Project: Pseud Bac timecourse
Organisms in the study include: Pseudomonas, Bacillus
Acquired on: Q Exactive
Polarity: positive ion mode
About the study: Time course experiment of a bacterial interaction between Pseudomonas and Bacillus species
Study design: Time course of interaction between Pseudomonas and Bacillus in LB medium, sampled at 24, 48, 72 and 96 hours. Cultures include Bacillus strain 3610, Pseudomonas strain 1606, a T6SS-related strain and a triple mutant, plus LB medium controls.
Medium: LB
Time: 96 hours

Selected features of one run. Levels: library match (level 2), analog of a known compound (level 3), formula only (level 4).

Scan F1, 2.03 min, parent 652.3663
86.0965:0.15 = C5H12N+
126.0550:0.05 = C6H8NO2+
180.1133:0.07 = C9H14N3O+
181.0972:0.07 = C9H13N2O2+
183.1493:0.07 = C10H19N2O+
208.1082:0.29 = C10H14N3O2+
209.0923:0.07 = C10H13N2O3+
211.1442:0.06 = C11H19N2O2+
217.1185:0.53 = C9H17N2O4+
226.1189:0.07 = C10H16N3O3+
276.1705:0.15 = C15H22N3O2+
296.1598:0.05 = C14H22N3O4+
314.1707:1.00 = C14H24N3O5+
322.1761:0.15 = C16H24N3O4+
339.2031:0.11 = C16H27N4O4+
427.2560:0.07 = C20H35N4O6+
634.3563:0.21 = C30H48N7O8+
652.3675:0.15 = C30H50N7O9+ precursor
-> Likely formula C30H49N7O9 ([M+H]+, ion C30H50N7O9+).
Ranked candidates for C30H49N7O9 [M+H]+: 16% CC(C)CC(NC(=O)C1CCCN1C(=O)C(N)CCC(N)=O)C(=O)N1CCCC1C(=O)N1CCCC1C(=O)NC(C(=O)O)C(C)O (in silico) | 84% none of these

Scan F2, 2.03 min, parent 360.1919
98.0601:0.09 = C5H8NO+
116.0706:0.29 = C5H10NO2+
120.0808:0.20 = C8H10N+
126.0550:0.11 = C6H8NO2+
166.0864:0.03
195.1129:0.06 = C10H15N2O2+
217.1338:0.85 = C13H17N2O+
245.1285:0.36 = C14H17N2O2+
263.1390:1.00 = C14H19N2O3+
360.1920:0.55 = C19H26N3O4+ precursor
-> The ion is C19H26N3O4+. Likely class: Polypeptides.

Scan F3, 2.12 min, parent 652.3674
86.0965:0.16 = C5H12N+
180.1131:0.07 = C9H14N3O+
181.0972:0.07 = C9H13N2O2+
183.1493:0.06 = C10H19N2O+
208.1081:0.28 = C10H14N3O2+
209.0920:0.08 = C10H13N2O3+
211.1441:0.06 = C11H19N2O2+
217.1184:0.58 = C9H17N2O4+
226.1187:0.06 = C10H16N3O3+
276.1703:0.14 = C15H22N3O2+
296.1598:0.06 = C14H22N3O4+
314.1706:1.00 = C14H24N3O5+
321.1917:0.06
322.1759:0.16 = C16H24N3O4+
339.2028:0.14
427.2554:0.06 = C20H35N4O6+
634.3558:0.22 = C30H48N7O8+
652.3677:0.15 = C30H50N7O9+ precursor
-> Likely formula C30H49N7O9 ([M+H]+, ion C30H50N7O9+). Likely class: Polypeptides.
Ranked candidates for C30H49N7O9 [M+H]+: 16% CC(C)CC(NC(=O)C1CCCN1C(=O)C(N)CCC(N)=O)C(=O)N1CCCC1C(=O)N1CCCC1C(=O)NC(C(=O)O)C(C)O (in silico) | 84% none of these

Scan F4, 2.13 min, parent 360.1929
98.0601:0.05 = C5H8NO+
104.0528:0.32
116.0706:0.20 = C5H10NO2+
120.0808:0.15 = C8H10N+
126.0549:0.05 = C6H8NO2+
181.0970:0.07 = C9H13N2O2+
201.1055:0.11
217.1337:0.62 = C13H17N2O+
229.1022:0.09 = C18H13+
229.1547:1.00 = C11H21N2O3+
245.1284:0.30 = C14H17N2O2+
263.1389:0.51 = C14H19N2O3+
360.1932:0.48 = C19H26N3O4+ precursor
-> The ion is C19H26N3O4+. May be an in-source fragment.

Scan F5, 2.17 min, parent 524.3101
84.0809:0.04
86.0966:0.07 = C5H12N+
98.0602:0.04 = C5H8NO+
126.0551:0.05 = C6H8NO2+
129.1024:0.04
147.0765:0.04 = C5H11N2O3+
183.1489:0.16 = C10H19N2O+
195.1125:0.05 = C10H15N2O2+
211.1441:0.10 = C11H19N2O2+
217.1185:0.48 = C9H17N2O4+
244.1288:0.08 = C10H18N3O4+
244.1659:0.04 = C11H22N3O3+
245.1330:0.06 = C19H17+
281.1496:0.04 = C14H21N2O4+
314.1707:1.00 = C14H24N3O5+
341.2183:0.07 = C16H29N4O4+
524.3171:0.16
-> Likely formula C25H41N5O7 ([M+H]+, ion C25H42N5O7+).
Ranked candidates for C25H41N5O7 [M+H]+: 16% CCC(C)C(NC(=O)C1CCCN1)C(=O)N1CCCC1C(=O)N1CCCC1C(=O)NC(C(=O)O)C(C)O (in silico) | 8% CC(C)CC(NC(=O)C1CCCN1)C(=O)N1CCCC1C(=O)N1CCCC1C(=O)NC(C(=O)O)C(C)O (in silico) | 76% none of these

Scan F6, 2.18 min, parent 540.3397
86.0965:0.54 = C5H12N+
98.0600:0.22 = C5H8NO+
126.0549:0.20 = C6H8NO2+
167.1179:0.04
183.1492:0.95 = C10H19N2O+
195.1127:0.08 = C10H15N2O2+
211.1441:0.88 = C11H19N2O2+
215.1390:0.05 = C10H19N2O3+
233.1498:0.07 = C10H21N2O4+
308.1964:0.18 = C16H26N3O3+
312.1914:0.11 = C15H26N3O4+
326.2072:0.04
330.2022:0.29 = C15H28N3O5+
393.2856:0.04
409.2444:0.03
421.2810:0.10 = C22H37N4O4+
427.2551:1.00 = C20H35N4O6+
540.3392:0.30 = C26H46N5O7+ precursor
-> Likely formula C26H45N5O7 ([M+H]+, ion C26H46N5O7+).
Ranked candidates for C26H45N5O7 [M+H]+: 46% CCC(C)C(N)C(=O)N1CCCC1C(=O)N1CCCC1C(=O)NC(CC(C)C)C(=O)NC(C(=O)O)C(C)O | 4% CCC(C)C(N)C(=O)N1CCCC1C(=O)N1CCCC1C(=O)NC(C(=O)NC(C(=O)O)C(C)O)C(C)CC (in silico) | 3% CC(C)CC(N)C(=O)N1CCCC1C(=O)N1CCCC1C(=O)NC(CC(C)C)C(=O)NC(C(=O)O)C(C)O (in silico) | 47% none of these

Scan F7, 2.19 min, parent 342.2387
86.0965:0.14 = C5H12N+
183.1492:0.12 = C10H19N2O+
211.1441:0.11 = C11H19N2O2+
229.1547:1.00 = C11H21N2O3+
342.2388:0.14 = C17H32N3O4+ precursor
-> Putatively diprotin A (C17H31N3O4, [M+H]+): CCC(C)C(N)C(=O)N1CCCC1C(=O)NC(C(=O)O)C(C)CC A positional isomer or stereoisomer could give the same spectrum.

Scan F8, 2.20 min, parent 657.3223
230.0902:0.01 = C10H13N3NaO2+
235.1060:0.01 = C10H16N2NaO3+
245.1126:0.01
274.1525:0.03 = C13H21N3NaO2+
316.1632:0.02 = C15H23N3NaO3+
336.1535:0.02 = C14H23N3NaO5+
344.1580:0.01
362.1689:0.03 = C16H25N3NaO5+
387.2375:0.01
441.2108:0.01
459.2215:0.11
484.2874:0.01
510.2701:0.02
556.2746:0.25
595.3216:0.15 = C29H44N6NaO6+
613.2957:0.03 = C28H42N6NaO8+
639.3109:0.04 = C30H44N6NaO8+
657.3225:1.00 = C30H46N6NaO9+ precursor
-> Likely formula C30H46N6O9 ([M+Na]+, ion C30H46N6NaO9+). Likely class: Polypeptides.
Ranked candidates for C30H46N6O9 [M+Na]+: 13% CC(C)CC(NC(=O)C1CCCN1C(=O)C1CCC(=O)N1)C(=O)N1CCCC1C(=O)N1CCCC1C(=O)NC(C(=O)O)C(C)O (in silico) | 7% CCC(C)C(NC(=O)C1CCCN1C(=O)C1CCC(=O)N1)C(=O)N1CCCC1C(=O)N1CCCC1C(=O)NC(C(=O)O)C(C)O (in silico) | 80% none of these

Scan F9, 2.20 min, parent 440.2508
130.0500:0.08 = C5H8NO3+
147.0764:0.31 = C5H11N2O3+
169.1337:0.10 = C9H17N2O+
197.1286:0.03
227.1027:0.07 = C10H15N2O4+
244.1293:1.00 = C10H18N3O4+
440.2509:0.03 = C20H34N5O6+ precursor
-> Likely formula C20H33N5O6 ([M+H]+, ion C20H34N5O6+).
Ranked candidates for C20H33N5O6 [M+H]+: 24% CC(C)C(NC(=O)C1CCCN1)C(=O)N1CCCC1C(=O)NC(CCC(N)=O)C(=O)O (in silico) | 76% none of these

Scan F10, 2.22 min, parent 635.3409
86.0966:0.17 = C5H12N+
98.0601:0.04
126.0550:0.05 = C6H8NO2+
183.1493:0.06 = C10H19N2O+
195.1128:0.05 = C10H15N2O2+
199.1077:0.05 = C9H15N2O3+
211.1441:0.06 = C11H19N2O2+
217.1185:0.51 = C9H17N2O4+
296.1601:0.11 = C14H22N3O4+
314.1707:1.00 = C14H24N3O5+
391.2340:0.05
419.2290:0.06
427.2551:0.07 = C20H35N4O6+
617.3294:0.05 = C30H45N6O8+
-> Likely formula C30H46N6O9 ([M+H]+, ion C30H47N6O9+).
Ranked candidates for C30H46N6O9 [M+H]+: 13% CC(C)CC(NC(=O)C1CCCN1C(=O)C1CCC(=O)N1)C(=O)N1CCCC1C(=O)N1CCCC1C(=O)NC(C(=O)O)C(C)O (in silico) | 3% CCC(C)C(NC(=O)C1CCCN1C(=O)C1CCC(=O)N1)C(=O)N1CCCC1C(=O)N1CCCC1C(=O)NC(C(=O)O)C(C)O (in silico) | 84% none of these

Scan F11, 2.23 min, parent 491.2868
86.0966:0.13 = C5H12N+
116.0707:0.03
136.0757:0.05 = C8H10NO+
185.1649:0.12 = C10H21N2O+
213.1598:0.05 = C11H21N2O2+
279.1338:1.00 = C14H19N2O4+
-> Likely formula C25H38N4O6 ([M+H]+, ion C25H39N4O6+).
Ranked candidates for C25H38N4O6 [M+H]+: 5% CCC(C)C(NC(=O)C(N)C(C)C)C(=O)N1CCCC1C(=O)NC(Cc1ccc(O)cc1)C(=O)O (in silico) | 3% CC(C)CC(N)C(=O)NC(C(=O)N1CCCC1C(=O)NC(Cc1ccc(O)cc1)C(=O)O)C(C)C (in silico) | 3% CCC(C)C(N)C(=O)NC(C(=O)N1CCCC1C(=O)NC(Cc1ccc(O)cc1)C(=O)O)C(C)C (in silico) | 3% CC(C)CC(NC(=O)C(N)C(C)C)C(=O)N1CCCC1C(=O)NC(Cc1ccc(O)cc1)C(=O)O (in silico) | 86% none of these

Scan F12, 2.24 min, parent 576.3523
86.0965:0.11 = C5H12N+
110.0713:0.88 = C5H8N3+
116.0706:0.36 = C5H10NO2+
138.0662:0.12 = C6H8N3O+
178.1339:0.34 = C10H16N3+
183.1492:0.89 = C10H19N2O+
206.1288:0.09 = C11H16N3O+
211.1442:0.99 = C11H19N2O2+
223.1555:1.00 = C11H19N4O+
229.1549:0.09 = C11H21N2O3+
234.1239:0.03
251.1502:0.90 = C12H19N4O2+
326.2073:0.55 = C16H28N3O4+
439.2914:0.06 = C22H39N4O5+
461.2872:0.22 = C23H37N6O4+
576.3511:0.36 = C28H46N7O6+ precursor
-> Likely formula C28H45N7O6 ([M+H]+, ion C28H46N7O6+).
Ranked candidates for C28H45N7O6 [M+H]+: 30% CC(C)CC(NC(=O)C1CCCN1C(=O)C(CC(C)C)NC(=O)C(N)Cc1cnc[nH]1)C(=O)N1CCCC1C(=O)O | 4% CC(C)CC(N)C(=O)NC(Cc1cnc[nH]1)C(=O)N1CCCC1C(=O)NC(CC(C)C)C(=O)N1CCCC1C(=O)O (in silico) | 66% none of these

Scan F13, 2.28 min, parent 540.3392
86.0965:0.53 = C5H12N+
98.0600:0.21 = C5H8NO+
126.0549:0.20 = C6H8NO2+
183.1492:0.91 = C10H19N2O+
195.1127:0.08 = C10H15N2O2+
211.1441:0.85 = C11H19N2O2+
215.1390:0.05 = C10H19N2O3+
233.1497:0.07 = C10H21N2O4+
308.1965:0.18 = C16H26N3O3+
312.1913:0.11 = C15H26N3O4+
326.2078:0.03
330.2021:0.28 = C15H28N3O5+
393.2856:0.04
421.2808:0.11 = C22H37N4O4+
427.2551:1.00 = C20H35N4O6+
540.3396:0.28 = C26H46N5O7+ precursor
-> Likely formula C26H45N5O7 ([M+H]+, ion C26H46N5O7+).
Ranked candidates for C26H45N5O7 [M+H]+: 46% CCC(C)C(N)C(=O)N1CCCC1C(=O)N1CCCC1C(=O)NC(CC(C)C)C(=O)NC(C(=O)O)C(C)O | 4% CCC(C)C(N)C(=O)N1CCCC1C(=O)N1CCCC1C(=O)NC(C(=O)NC(C(=O)O)C(C)O)C(C)CC (in silico) | 3% CC(C)CC(N)C(=O)N1CCCC1C(=O)N1CCCC1C(=O)NC(CC(C)C)C(=O)NC(C(=O)O)C(C)O (in silico) | 47% none of these

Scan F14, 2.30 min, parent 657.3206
86.0966:0.02 = C5H12N+
231.0742:0.01 = C10H12N2NaO3+
235.1060:0.01 = C10H16N2NaO3+
274.1521:0.03
316.1640:0.02 = C15H23N3NaO3+
336.1518:0.02
362.1679:0.03
387.2356:0.01
428.2612:0.02
429.2612:0.03
430.2625:0.03 = C17H37N5NaO6+
459.2212:0.09
510.2701:0.02
556.2747:0.24
595.3215:0.15 = C29H44N6NaO6+
613.2922:0.03
639.3102:0.04 = C30H44N6NaO8+
657.3222:1.00 = C30H46N6NaO9+ precursor
-> Likely formula C30H46N6O9 ([M+Na]+, ion C30H46N6NaO9+).
Ranked candidates for C30H46N6O9 [M+Na]+: 13% CC(C)CC(NC(=O)C1CCCN1C(=O)C1CCC(=O)N1)C(=O)N1CCCC1C(=O)N1CCCC1C(=O)NC(C(=O)O)C(C)O (in silico) | 7% CCC(C)C(NC(=O)C1CCCN1C(=O)C1CCC(=O)N1)C(=O)N1CCCC1C(=O)N1CCCC1C(=O)NC(C(=O)O)C(C)O (in silico) | 80% none of these

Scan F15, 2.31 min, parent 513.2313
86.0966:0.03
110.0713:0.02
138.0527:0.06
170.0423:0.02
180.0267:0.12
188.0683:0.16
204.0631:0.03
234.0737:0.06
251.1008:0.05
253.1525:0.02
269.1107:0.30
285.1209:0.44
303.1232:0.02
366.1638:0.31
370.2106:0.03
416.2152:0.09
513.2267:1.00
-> No confident match or formula.

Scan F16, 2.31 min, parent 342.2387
86.0965:0.18 = C5H12N+
183.1492:0.29 = C10H19N2O+
211.1441:0.19 = C11H19N2O2+
229.1547:1.00 = C11H21N2O3+
342.2388:0.19 = C17H32N3O4+ precursor
-> [M+H]+ of diprotin A (C17H31N3O4); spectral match. CCC(C)C(N)C(=O)N1CCCC1C(=O)NC(C(=O)O)C(C)CC Isomers are not excluded.

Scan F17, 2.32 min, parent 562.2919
104.0527:0.26 = C4H10NS+
130.0862:0.04 = C6H12NO2+
141.0657:0.04
175.1076:0.05 = C7H15N2O3+
185.0919:0.15 = C8H13N2O3+
203.1023:0.05 = C8H15N2O4+
229.1545:1.00 = C11H21N2O3+
316.1321:0.04 = C13H22N3O4S+
360.1950:0.08 = C16H30N3O4S+
-> Likely formula C24H43N5O8S ([M+H]+, ion C24H44N5O8S+).

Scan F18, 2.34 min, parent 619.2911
98.0603:0.03
104.0529:0.05 = C4H10NS+
120.0809:0.04
126.0548:0.05 = C6H8NO2+
130.0501:0.05 = C5H8NO3+
147.0765:0.18 = C5H11N2O3+
195.1127:0.04
206.1003:0.03
227.1027:0.06 = C10H15N2O4+
244.1293:0.53 = C10H18N3O4+
251.1215:0.10 = C13H19N2OS+
279.1161:0.04
341.1822:1.00 = C15H25N4O5+
350.1719:0.04 = C17H24N3O5+
-> Likely formula C29H42N6O7S ([M+H]+, ion C29H43N6O7S+). Likely class: Polypeptides.
Ranked candidates for C29H42N6O7S [M+H]+: 22% CSCCC(N)C(=O)NC(Cc1ccccc1)C(=O)N1CCCC1C(=O)N1CCCC1C(=O)NC(CCC(N)=O)C(=O)O (in silico) | 78% none of these

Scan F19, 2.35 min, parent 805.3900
84.0446:0.05 = C4H6NO+
98.0601:0.07 = C5H8NO+
101.0710:0.10 = C4H9N2O+
115.0866:0.09 = C5H11N2O+
118.0863:0.07 = C5H12NO2+
126.0550:0.09 = C6H8NO2+
195.1127:0.08
198.1241:0.08 = C9H16N3O2+
226.1188:0.25 = C10H16N3O3+
251.1214:0.12
279.1155:0.06
313.1502:0.06
315.1674:0.06
323.1714:0.09
428.2147:0.09
430.2286:0.11
527.2826:1.00
805.3916:0.04 = C37H57N8O10S+ precursor
-> Likely formula C37H56N8O10S ([M+H]+, ion C37H57N8O10S+).
Ranked candidates for C37H56N8O10S [M+H]+: 19% CSCCC(N)C(=O)NC(Cc1ccccc1)C(=O)N1CCCC1C(=O)N1CCCC1C(=O)NC(CCC(N)=O)C(=O)NC(CO)C(=O)NC(C(=O)O)C(C)C (in silico) | 81% none of these

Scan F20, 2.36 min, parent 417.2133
116.0706:0.23 = C5H10NO2+
120.0808:0.39 = C8H10N+
127.0866:0.80 = C6H11N2O+
155.0815:1.00 = C7H11N2O2+
263.1389:0.10 = C14H19N2O3+
274.1549:0.12 = C15H20N3O2+
302.1496:0.33 = C16H20N3O3+
417.2132:0.04 = C21H29N4O5+ precursor
-> Likely formula C21H28N4O5 ([M+H]+, ion C21H29N4O5+).
Ranked candidates for C21H28N4O5 [M+H]+: 21% NCC(=O)N1CCCC1C(=O)NC(Cc1ccccc1)C(=O)N1CCCC1C(=O)O (in silico) | 79% none of these

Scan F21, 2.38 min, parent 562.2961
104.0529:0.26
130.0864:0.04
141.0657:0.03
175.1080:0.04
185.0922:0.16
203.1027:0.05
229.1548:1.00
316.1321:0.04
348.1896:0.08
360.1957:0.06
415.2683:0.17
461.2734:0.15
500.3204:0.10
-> No confident match or formula.

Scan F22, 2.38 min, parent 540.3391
86.0965:0.55 = C5H12N+
98.0601:0.23 = C5H8NO+
126.0550:0.19 = C6H8NO2+
167.1181:0.04
183.1492:0.94 = C10H19N2O+
195.1127:0.08 = C10H15N2O2+
211.1442:0.86 = C11H19N2O2+
215.1391:0.06 = C10H19N2O3+
233.1495:0.07 = C10H21N2O4+
308.1965:0.18 = C16H26N3O3+
312.1913:0.12 = C15H26N3O4+
330.2023:0.30 = C15H28N3O5+
393.2867:0.04 = C21H37N4O3+
409.2445:0.04
421.2812:0.10 = C22H37N4O4+
427.2552:1.00 = C20H35N4O6+
522.3292:0.03
540.3386:0.29 = C26H46N5O7+ precursor
-> Likely formula C26H45N5O7 ([M+H]+, ion C26H46N5O7+). Likely class: Polypeptides.
Ranked candidates for C26H45N5O7 [M+H]+: 46% CCC(C)C(N)C(=O)N1CCCC1C(=O)N1CCCC1C(=O)NC(CC(C)C)C(=O)NC(C(=O)O)C(C)O | 4% CCC(C)C(N)C(=O)N1CCCC1C(=O)N1CCCC1C(=O)NC(C(=O)NC(C(=O)O)C(C)O)C(C)CC (in silico) | 3% CC(C)CC(N)C(=O)N1CCCC1C(=O)N1CCCC1C(=O)NC(CC(C)C)C(=O)NC(C(=O)O)C(C)O (in silico) | 47% none of these

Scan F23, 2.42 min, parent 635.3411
86.0966:0.20 = C5H12N+
98.0602:0.04 = C5H8NO+
126.0550:0.06 = C6H8NO2+
183.1490:0.07 = C10H19N2O+
195.1132:0.06 = C10H15N2O2+
199.1081:0.05 = C9H15N2O3+
211.1441:0.06 = C11H19N2O2+
217.1185:0.52 = C9H17N2O4+
296.1602:0.12 = C14H22N3O4+
314.1707:1.00 = C14H24N3O5+
391.2346:0.05 = C20H31N4O4+
419.2296:0.05 = C21H31N4O5+
427.2553:0.07 = C20H35N4O6+
617.3298:0.04
-> Likely formula C30H46N6O9 ([M+H]+, ion C30H47N6O9+).
Ranked candidates for C30H46N6O9 [M+H]+: 13% CC(C)CC(NC(=O)C1CCCN1C(=O)C1CCC(=O)N1)C(=O)N1CCCC1C(=O)N1CCCC1C(=O)NC(C(=O)O)C(C)O (in silico) | 3% CCC(C)C(NC(=O)C1CCCN1C(=O)C1CCC(=O)N1)C(=O)N1CCCC1C(=O)N1CCCC1C(=O)NC(C(=O)O)C(C)O (in silico) | 84% none of these

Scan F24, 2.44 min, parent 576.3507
86.0965:0.11 = C5H12N+
110.0713:0.87 = C5H8N3+
116.0706:0.36 = C5H10NO2+
138.0662:0.12 = C6H8N3O+
166.0609:0.04 = C7H8N3O2+
178.1338:0.33 = C10H16N3+
183.1492:0.91 = C10H19N2O+
206.1289:0.07 = C11H16N3O+
211.1441:0.94 = C11H19N2O2+
223.1554:0.90 = C11H19N4O+
229.1547:0.10 = C11H21N2O3+
234.1236:0.04 = C12H16N3O2+
244.1290:0.06 = C10H18N3O4+
251.1502:1.00 = C12H19N4O2+
326.2071:0.47 = C16H28N3O4+
439.2904:0.03
461.2868:0.20 = C23H37N6O4+
576.3517:0.25 = C28H46N7O6+ precursor
-> Likely formula C28H45N7O6 ([M+H]+, ion C28H46N7O6+).
Ranked candidates for C28H45N7O6 [M+H]+: 30% CC(C)CC(NC(=O)C1CCCN1C(=O)C(CC(C)C)NC(=O)C(N)Cc1cnc[nH]1)C(=O)N1CCCC1C(=O)O | 4% CC(C)CC(N)C(=O)NC(Cc1cnc[nH]1)C(=O)N1CCCC1C(=O)NC(CC(C)C)C(=O)N1CCCC1C(=O)O (in silico) | 66% none of these

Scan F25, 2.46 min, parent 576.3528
86.0966:0.12 = C5H12N+
110.0713:0.90 = C5H8N3+
116.0706:0.34 = C5H10NO2+
138.0662:0.12 = C6H8N3O+
166.0613:0.04 = C7H8N3O2+
178.1339:0.34 = C10H16N3+
183.1492:0.90 = C10H19N2O+
206.1291:0.08 = C11H16N3O+
211.1442:0.91 = C11H19N2O2+
223.1555:0.95 = C11H19N4O+
229.1549:0.10 = C11H21N2O3+
234.1240:0.04 = C12H16N3O2+
251.1502:1.00 = C12H19N4O2+
326.2073:0.50 = C16H28N3O4+
433.2923:0.03
461.2876:0.19 = C23H37N6O4+
463.2350:0.08
-> Likely formula C28H45N7O6 ([M+H]+, ion C28H46N7O6+).
Ranked candidates for C28H45N7O6 [M+H]+: 30% CC(C)CC(NC(=O)C1CCCN1C(=O)C(CC(C)C)NC(=O)C(N)Cc1cnc[nH]1)C(=O)N1CCCC1C(=O)O | 4% CC(C)CC(N)C(=O)NC(Cc1cnc[nH]1)C(=O)N1CCCC1C(=O)NC(CC(C)C)C(=O)N1CCCC1C(=O)O (in silico) | 66% none of these

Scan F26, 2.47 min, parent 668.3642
86.0965:0.04 = C5H12N+
125.0711:0.03
167.0816:0.12 = C8H11N2O2+
183.1493:0.04 = C10H19N2O+
184.1081:0.11 = C8H14N3O2+
195.0766:0.09 = C9H11N2O3+
201.1235:0.07 = C9H17N2O3+
212.1030:0.58 = C9H14N3O3+
229.1548:1.00 = C11H21N2O3+
264.1338:0.04
309.1446:0.06 = C15H21N2O5+
343.1980:0.03
439.1984:0.05
440.2001:0.07 = C15H30N5O10+
440.2510:0.35
539.2698:0.09
650.3011:0.04
-> Likely formula C30H49N7O10 ([M+H]+, ion C30H50N7O10+).

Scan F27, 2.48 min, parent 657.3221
86.0966:0.03 = C5H12N+
183.1491:0.02 = C10H19N2O+
274.1518:0.03
316.1611:0.02
336.1530:0.02 = C14H23N3NaO5+
344.1588:0.01 = C16H23N3NaO4+
362.1676:0.03
387.2357:0.02
428.2583:0.03
429.2629:0.03
430.2645:0.02
459.2212:0.09
510.2687:0.02
556.2744:0.24 = C26H39N5NaO7+
595.3214:0.15 = C29H44N6NaO6+
613.2935:0.03 = C28H42N6NaO8+
639.3103:0.03 = C30H44N6NaO8+
657.3218:1.00 = C30H46N6NaO9+ precursor
-> Likely formula C30H46N6O9 ([M+Na]+, ion C30H46N6NaO9+).
Ranked candidates for C30H46N6O9 [M+Na]+: 13% CC(C)CC(NC(=O)C1CCCN1C(=O)C1CCC(=O)N1)C(=O)N1CCCC1C(=O)N1CCCC1C(=O)NC(C(=O)O)C(C)O (in silico) | 7% CCC(C)C(NC(=O)C1CCCN1C(=O)C1CCC(=O)N1)C(=O)N1CCCC1C(=O)N1CCCC1C(=O)NC(C(=O)O)C(C)O (in silico) | 80% none of these

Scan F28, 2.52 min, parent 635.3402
86.0966:0.20 = C5H12N+
98.0601:0.03
126.0554:0.06 = C6H8NO2+
183.1491:0.06 = C10H19N2O+
195.1130:0.06 = C10H15N2O2+
199.1080:0.04 = C9H15N2O3+
211.1444:0.07 = C11H19N2O2+
217.1185:0.56 = C9H17N2O4+
229.1546:0.05 = C11H21N2O3+
294.1807:0.04
296.1600:0.11 = C14H22N3O4+
314.1707:1.00 = C14H24N3O5+
391.2362:0.05
419.2304:0.06
427.2551:0.08 = C20H35N4O6+
591.3480:0.03
617.3331:0.05
-> Likely formula C30H46N6O9 ([M+H]+, ion C30H47N6O9+).
Ranked candidates for C30H46N6O9 [M+H]+: 13% CC(C)CC(NC(=O)C1CCCN1C(=O)C1CCC(=O)N1)C(=O)N1CCCC1C(=O)N1CCCC1C(=O)NC(C(=O)O)C(C)O (in silico) | 3% CCC(C)C(NC(=O)C1CCCN1C(=O)C1CCC(=O)N1)C(=O)N1CCCC1C(=O)N1CCCC1C(=O)NC(C(=O)O)C(C)O (in silico) | 84% none of these

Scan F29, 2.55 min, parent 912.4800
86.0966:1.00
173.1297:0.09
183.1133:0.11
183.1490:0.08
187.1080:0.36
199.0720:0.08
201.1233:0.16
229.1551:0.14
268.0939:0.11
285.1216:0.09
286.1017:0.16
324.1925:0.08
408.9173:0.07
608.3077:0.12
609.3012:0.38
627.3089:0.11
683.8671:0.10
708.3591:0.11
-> No annotation.
